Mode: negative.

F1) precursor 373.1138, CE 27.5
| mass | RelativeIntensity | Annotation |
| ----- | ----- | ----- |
| 59.0138 | 28 | C2H3O2- |
| 71.0137 | 11 | C3H3O2- |
| 89.0244 | 12 | C3H5O3- |
| 125.0245 | 11 | C6H5O3- |
| 153.0193 | 100 | C7H5O4- |
| 154.0272 | 13 | C7H6O4-• |
| 168.0428 | 45 | C8H8O4-• |
| 169.0506 | 28 | C8H9O4- |
| 178.0270 | 18 | C9H6O4-• |
| 193.0505 | 40 | C10H9O4- |
Assignment: Likely formula C16H22O10 ([M-H]-, ion C16H21O10-). Likely class: Organooxygen compounds.

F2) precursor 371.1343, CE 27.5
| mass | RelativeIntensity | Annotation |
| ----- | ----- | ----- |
| 59.0138 | 100 | C2H3O2- |
| 83.0501 | 5 | C5H7O- |
| 107.0503 | 8 | C7H7O- |
Assignment: Ion formula C17H23O9-; adduct and structure open.

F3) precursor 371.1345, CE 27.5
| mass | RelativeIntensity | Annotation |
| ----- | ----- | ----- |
| 59.0138 | 8 | C2H3O2- |
| 149.0608 | 16 | C9H9O2- |
| 150.0686 | 48 | C9H10O2-• |
| 163.0764 | 6 | C10H11O2- |
| 165.0920 | 28 | C10H13O2- |
| 167.0347 | 6 | C8H7O4- |
| 209.0818 | 100 | C11H13O4- |
| 209.1180 | 7 | C12H17O3- |
| 210.0850 | 6 |  |
| 371.1336 | 24 | C17H23O9- precursor |
Assignment: Likely formula C17H24O9 ([M-H]-, ion C17H23O9-). Likely class: Organooxygen compounds.
Chance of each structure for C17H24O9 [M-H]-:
- 6% 1-[(pentanoyl)-phloroglucinyl]-glucopyranoside, CCCCC(=O)c1c(O)cc(O)cc1OC1OC(CO)C(O)C(O)C1O
- 4% 1-[(3-methylbutanoyl)phloroglucinyl]-glucopyranoside, CC(C)CC(=O)c1c(O)cc(O)cc1OC1OC(CO)C(O)C(O)C1O
- 90% other

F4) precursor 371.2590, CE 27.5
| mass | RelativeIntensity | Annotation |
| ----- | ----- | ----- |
| 55.0187 | 4 | C3H3O- |
| 136.0531 | 5 | C8H8O2-• |
| 149.0607 | 7 | C9H9O2- |
| 273.1860 | 22 | C18H25O2- loss of C6H10O |
| 274.1937 | 9 | C18H26O2-• |
| 301.1814 | 9 | C19H25O3- loss of C5H10 |
| 302.1879 | 3 | C19H26O3-• |
| 334.1777 | 3 |  |
| 353.2479 | 13 | C24H33O2- loss of H2O |
| 371.2589 | 100 | C24H35O3- precursor |
Assignment: Likely formula C24H36O3 ([M-H]-, ion C24H35O3-). Likely class: Fatty Acyls.
Chance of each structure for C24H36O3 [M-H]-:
- 18% CCC=CCC(O)C=CC=CCCCCCCCc1cc(O)c(C)c(O)c1 (in silico)
- 82% other

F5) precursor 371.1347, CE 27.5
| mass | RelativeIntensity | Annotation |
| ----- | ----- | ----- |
| 59.0138 | 100 | C2H3O2- |
| 71.0138 | 39 | C3H3O2- |
| 85.0295 | 11 | C4H5O2- |
| 89.0244 | 44 | C3H5O3- |
| 101.0245 | 27 | C4H5O3- |
| 113.0245 | 17 | C5H5O3- |
| 119.0350 | 23 | C4H7O4- |
| 121.0297 | 6 | C7H5O2- |
| 223.0971 | 7 | C12H15O4- |
| 371.1350 | 93 | C17H23O9- precursor |
Assignment: Likely formula C17H24O9 ([M-H]-, ion C17H23O9-).

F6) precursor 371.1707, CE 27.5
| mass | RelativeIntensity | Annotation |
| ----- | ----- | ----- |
| 59.0138 | 64 | C2H3O2- |
| 71.0138 | 22 | C3H3O2- |
| 85.0295 | 8 | C4H5O2- |
| 89.0245 | 15 | C3H5O3- |
| 101.0244 | 16 | C4H5O3- |
| 137.0245 | 8 |  |
| 176.0842 | 24 |  |
| 191.1077 | 41 |  |
| 209.1182 | 100 | C12H17O3- |
| 371.1709 | 85 | C18H27O8- precursor |
Assignment: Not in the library, but it fragments like 2-[4-(3-hydroxybutyl)phenoxy]-6-(hydroxymethyl)oxane-3,4,5-triol (CC(O)CCc1ccc(OC2OC(CO)C(O)C(O)C2O)cc1) offset by +44.0262 = +C2H4O. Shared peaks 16, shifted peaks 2. Formula C18H28O8, [M-H]-. The formula is firmer than the structure.

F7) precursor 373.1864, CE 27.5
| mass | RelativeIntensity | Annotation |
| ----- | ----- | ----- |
| 96.9601 | 16 |  |
| 195.1753 | 100 | C13H23O- |
| 227.2018 | 20 | C14H27O2- |
| 251.1654 | 14 | C15H23O3- |
| 252.1730 | 16 | C15H24O3-• |
| 267.1602 | 50 | C15H23O4- |
| 283.1915 | 18 | C16H27O4- loss of C2H2O4 |
| 297.1706 | 19 | C16H25O5- loss of C2H4O3 |
| 311.1866 | 23 | C17H27O5- loss of CH2O3 |
| 355.1756 | 45 | C18H27O7- loss of H2O |
Assignment: Tentative composition C18H29O8-.
Chance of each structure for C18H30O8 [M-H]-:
- 10% tetradecane-1,4,11,14-tetracarboxylic acid, O=C(O)CCCC(CCCCCCC(CCCC(=O)O)C(=O)O)C(=O)O
- 5% tetradecane-1,6,8,14-tetracarboxylic acid, O=C(O)CCCCCCC(CC(CCCCCC(=O)O)C(=O)O)C(=O)O
- 5% tetradecane-1,7,8,14-tetracarboxylic acid, O=C(O)CCCCCCC(C(=O)O)C(CCCCCCC(=O)O)C(=O)O
- 80% other

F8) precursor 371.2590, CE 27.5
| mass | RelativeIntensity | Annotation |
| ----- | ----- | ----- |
| 61.9881 | 4 |  |
| 122.0373 | 18 | C7H6O2-• |
| 135.0452 | 5 | C8H7O2- |
| 149.0605 | 3 | C9H9O2- |
| 273.1860 | 20 | C18H25O2- loss of C6H10O |
| 301.1808 | 6 | C19H25O3- loss of C5H10 |
| 334.1786 | 5 |  |
| 343.2647 | 8 | C23H35O2- loss of CO |
| 353.2491 | 12 | C24H33O2- loss of H2O |
| 371.2590 | 100 | C24H35O3- precursor |
Assignment: Ion formula C24H35O3-; adduct and structure open.

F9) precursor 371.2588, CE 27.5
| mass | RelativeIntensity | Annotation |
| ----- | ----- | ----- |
| 55.0187 | 3 | C3H3O- |
| 61.9883 | 2 |  |
| 95.0501 | 2 | C6H7O- |
| 136.0528 | 5 | C8H8O2-• |
| 149.0611 | 4 | C9H9O2- |
| 162.8396 | 2 |  |
| 247.1335 | 4 | C15H19O3- |
| 263.1655 | 17 | C16H23O3- |
| 275.1655 | 6 | C17H23O3- loss of C7H12 |
| 371.2588 | 100 | C24H35O3- precursor |
Assignment: Ion formula C24H35O3-; adduct and structure open.

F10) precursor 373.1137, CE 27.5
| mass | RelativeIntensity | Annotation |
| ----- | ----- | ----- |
| 59.0138 | 28 | C2H3O2- |
| 71.0138 | 12 | C3H3O2- |
| 89.0245 | 14 | C3H5O3- |
| 108.0218 | 15 | C6H4O2-• |
| 150.0323 | 10 | C8H6O3-• |
| 152.0479 | 24 | C8H8O3-• |
| 167.0713 | 9 | C9H11O3- |
| 178.0271 | 43 | C9H6O4-• |
| 193.0505 | 100 | C10H9O4- |
| 211.0612 | 36 | C10H11O5- |
Assignment: Likely formula C16H22O10 ([M-H]-, ion C16H21O10-). Likely class: Organooxygen compounds.
Chance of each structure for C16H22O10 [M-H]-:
- 15% COc1cc(C(=O)C(O)COC2OC(CO)C(O)C(O)C2O)ccc1O (in silico)
- 6% COc1cc(C(=O)C(CO)OC2OC(CO)C(O)C(O)C2O)ccc1O (in silico)
- 79% other

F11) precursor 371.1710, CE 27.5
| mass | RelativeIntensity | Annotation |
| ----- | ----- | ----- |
| 59.0138 | 45 | C2H3O2- |
| 71.0138 | 22 | C3H3O2- |
| 89.0244 | 15 | C3H5O3- |
| 101.0244 | 17 | C4H5O3- |
| 113.0244 | 8 | C5H5O3- |
| 137.0244 | 9 |  |
| 176.0842 | 21 |  |
| 191.1077 | 37 |  |
| 209.1182 | 100 | C12H17O3- |
| 371.1709 | 73 | C18H27O8- precursor |
Assignment: Level 3: related to the [M-H]- ion of 2-[4-(3-hydroxybutyl)phenoxy]-6-(hydroxymethyl)oxane-3,4,5-triol, CC(O)CCc1ccc(OC2OC(CO)C(O)C(O)C2O)cc1, with +C2H4O (+44.0262 Da). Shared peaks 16, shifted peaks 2. Formula C18H28O8, [M-H]-. The link is tentative.

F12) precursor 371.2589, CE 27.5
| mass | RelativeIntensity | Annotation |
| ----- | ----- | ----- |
| 59.0137 | 10 | C2H3O2- |
| 121.1023 | 24 | C9H13- |
| 136.0530 | 16 | C8H8O2-• |
| 149.0607 | 21 | C9H9O2- |
| 249.1495 | 55 | C15H21O3- |
| 261.1859 | 46 | C17H25O2- |
| 289.1800 | 15 |  |
| 353.2482 | 94 | C24H33O2- loss of H2O |
| 354.2526 | 13 |  |
| 371.2587 | 100 | C24H35O3- precursor |
Assignment: Likely formula C24H36O3 ([M-H]-, ion C24H35O3-).
Chance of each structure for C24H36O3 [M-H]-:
- 13% CCC=CCC=CCC1OC1CCCCCCCc1cc(O)c(C)c(O)c1 (in silico)
- 87% other

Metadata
Organism listed for the study: Ardisia japonica
Instrument: Q Exactive
Title: Reference metabolome of Ardisia japonica, several tissues, redundant spectra removed
